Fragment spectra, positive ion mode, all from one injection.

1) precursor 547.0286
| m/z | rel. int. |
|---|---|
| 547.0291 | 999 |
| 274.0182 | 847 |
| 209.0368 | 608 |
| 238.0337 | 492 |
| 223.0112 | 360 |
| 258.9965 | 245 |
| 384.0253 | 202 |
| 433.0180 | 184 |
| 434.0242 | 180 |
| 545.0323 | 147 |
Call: No confident match or formula. Elutes at 13.5 min.

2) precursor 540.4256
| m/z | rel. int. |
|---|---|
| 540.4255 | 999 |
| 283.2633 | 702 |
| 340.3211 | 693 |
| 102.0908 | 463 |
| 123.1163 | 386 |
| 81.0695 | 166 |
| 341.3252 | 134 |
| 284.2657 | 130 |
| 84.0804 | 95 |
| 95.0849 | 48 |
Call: C31H58NO6+; most likely C31H57NO6 as [M+H]+. No structure assigned. Likely class: Fatty Acyls. Elutes at 14.2 min.
Structure candidates for C31H57NO6 [M+H]+, most likely first: CCCCCCCCCCCCCCCC(=O)OCCN1C(C)(C)CC(OC(=O)CCC(=O)O)CC1(C)C (in silico), p=0.23; none of these, p=0.77
Peak formulas, by exact mass: m/z 81.0695 C6H9+; m/z 84.0804 C5H10N+; m/z 95.0849 C7H11+; m/z 102.0908 C5H12NO+; m/z 123.1163 C9H15+; m/z 283.2633 C18H35O2+; m/z 340.3211 C21H42NO2+; m/z 540.4255 precursor

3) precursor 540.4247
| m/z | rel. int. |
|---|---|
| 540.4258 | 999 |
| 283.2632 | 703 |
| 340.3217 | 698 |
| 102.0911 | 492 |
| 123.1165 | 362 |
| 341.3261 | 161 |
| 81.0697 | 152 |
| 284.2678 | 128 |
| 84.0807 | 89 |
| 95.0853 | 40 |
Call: C31H58NO6+; most likely C31H57NO6 as [M+H]+. No structure assigned. Likely class: Fatty Acyls. Elutes at 14.2 min.
Structure candidates for C31H57NO6 [M+H]+, most likely first: CCCCCCCCCCCCCCCC(=O)OCCN1C(C)(C)CC(OC(=O)CCC(=O)O)CC1(C)C (in silico), p=0.23; none of these, p=0.77
Peak formulas, by exact mass: m/z 81.0697 C6H9+; m/z 84.0807 C5H10N+; m/z 95.0853 C7H11+; m/z 102.0911 C5H12NO+; m/z 123.1165 C9H15+; m/z 283.2632 C18H35O2+; m/z 340.3217 C21H42NO2+; m/z 540.4258 precursor

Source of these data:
Organism or sample type: Burkholderia cenocepacia
MS platform: impact II
Sample: genotype: wild type; medium: M9 minimal medium; strain: J2315; method: positive mode, impact II; extract: ethyl acetate
Title: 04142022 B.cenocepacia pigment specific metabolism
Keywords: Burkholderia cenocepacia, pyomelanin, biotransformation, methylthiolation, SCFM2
